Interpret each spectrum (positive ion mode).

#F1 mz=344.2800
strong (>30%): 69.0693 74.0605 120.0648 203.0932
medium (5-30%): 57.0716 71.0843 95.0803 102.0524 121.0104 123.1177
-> Ion formula C19H38NO4+; adduct and structure open. Class: Carboxylic acids and derivatives. Confidence 1.00. Retention time: 1631 s.
Peak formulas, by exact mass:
  57.0716 C4H9+
  69.0693 C5H9+
  71.0843 C5H11+
  74.0605 C3H8NO+
  120.0648 C4H10NO3+
  123.1177 C9H15+

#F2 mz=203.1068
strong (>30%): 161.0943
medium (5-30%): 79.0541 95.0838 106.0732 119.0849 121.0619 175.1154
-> C13H15O2+; most likely C13H14O2 as [M+H]+. No structure assigned. Confidence 0.95. Retention time: 1619 s.
Ranked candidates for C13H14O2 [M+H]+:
  octadecanoyl-[ACP], C=C(C)C1Cc2cc(C(C)=O)ccc2O1, p=0.30
  CC(=O)c1ccc2c(c1)C=CC(C)(C)O2, p=0.03
  not listed, p=0.67
Peak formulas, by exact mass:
  79.0541 C6H7+
  95.0838 C7H11+
  119.0849 C9H11+ loss of C4H4O2
  161.0943 C11H13O+ loss of C2H2O

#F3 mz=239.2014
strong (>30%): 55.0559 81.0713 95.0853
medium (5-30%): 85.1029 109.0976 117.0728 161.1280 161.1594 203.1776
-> Ion formula C15H27O2+; adduct and structure open. Confidence 0.97. Retention time: 1599 s.
Ranked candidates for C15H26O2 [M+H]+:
  Daucol, CC(C)C1CCC2(C)CC(O)C3(C)CCC12O3, p=0.20
  14-methyl-1-oxacyclopentadec-11-en-2-one, CC1CC=CCCCCCCCCC(=O)OC1, p=0.05
  1,5,9,9-tetramethyl-10-oxatricyclo[6.2.2.02,6]dodecan-3-ol, CC1CC(O)C2C1CC1CCC2(C)OC1(C)C, p=0.04
  not listed, p=0.71
Peak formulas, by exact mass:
  55.0559 C4H7+
  81.0713 C6H9+
  85.1029 C6H13+
  95.0853 C7H11+
  203.1776 C15H23+ loss of 2 H2O

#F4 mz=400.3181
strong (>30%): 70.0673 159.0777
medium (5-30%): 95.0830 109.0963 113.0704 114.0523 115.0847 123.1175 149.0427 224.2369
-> C21H42N3O4+; most likely C21H41N3O4 as [M+H]+. No structure assigned. Class: Carboxylic acids and derivatives. Confidence 0.92. Retention time: 1586 s.
Peak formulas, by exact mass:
  113.0704 C5H9N2O+
  115.0847 C5H11N2O+
  123.1175 C9H15+
  159.0777 C6H11N2O3+
  224.2369 C15H30N+

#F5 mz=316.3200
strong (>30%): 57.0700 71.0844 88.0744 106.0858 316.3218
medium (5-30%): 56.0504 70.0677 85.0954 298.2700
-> Ion formula C19H42NO2+; adduct and structure open. Confidence 1.00. Retention time: 1607 s.
Peak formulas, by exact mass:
  57.0700 C4H9+
  71.0844 C5H11+
  316.3218 precursor

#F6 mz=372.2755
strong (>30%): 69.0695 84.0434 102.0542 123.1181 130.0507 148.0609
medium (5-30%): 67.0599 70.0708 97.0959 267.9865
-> C20H38NO5+; most likely C20H37NO5 as [M+H]+. No structure assigned. Class: Carboxylic acids and derivatives. Confidence 0.94. Retention time: 1614 s.
Ranked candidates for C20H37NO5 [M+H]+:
  2-(pentadecanoylamino)pentanedioic acid, CCCCCCCCCCCCCCC(=O)NC(CCC(=O)O)C(=O)O (in silico), p=0.10
  not listed, p=0.90
Peak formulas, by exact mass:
  69.0695 C5H9+
  84.0434 C4H6NO+
  102.0542 C4H8NO2+
  123.1181 C9H15+
  130.0507 C5H8NO3+
  148.0609 C5H10NO4+

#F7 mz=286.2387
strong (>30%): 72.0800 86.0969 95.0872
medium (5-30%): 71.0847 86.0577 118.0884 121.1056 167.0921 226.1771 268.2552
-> C16H32NO3+; most likely C16H31NO3 as [M+H]+. No structure assigned. Class: Carboxylic acids and derivatives. Confidence 0.95. Retention time: 1581 s.
Ranked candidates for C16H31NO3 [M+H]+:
  Leu-C10:0, CCCCCCCCCC(=O)NC(CC(C)C)C(=O)O, p=0.07
  not listed, p=0.93
Peak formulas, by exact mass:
  71.0847 C5H11+
  72.0800 C4H10N+
  86.0969 C5H12N+
  95.0872 C7H11+

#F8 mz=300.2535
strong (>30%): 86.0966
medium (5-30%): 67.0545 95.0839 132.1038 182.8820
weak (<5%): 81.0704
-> C17H34NO3+; most likely C17H33NO3 as [M+H]+. No structure assigned. Class: Carboxylic acids and derivatives. Confidence 0.99. Retention time: 1603 s.
Peak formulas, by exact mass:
  67.0545 C5H7+
  81.0704 C6H9+
  86.0966 C5H12N+
  95.0839 C7H11+

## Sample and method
Organism: Streptomyces sp.
Instrument: 6530A Q-TOF LC/MS
Preparation in this study: Bacterial extracts at 300 ng/uL, 2 uL injection, reverse phase C18 LC, positive electrospray ionization on an Agilent 6530A Q-TOF.
Sample metadata: latitude and longitude as deposited: 18.06 N, 89.48 W
Dataset: Mexican Actinobacterial Isolates
Tags: Streptomyces, Nocardia, Natural products
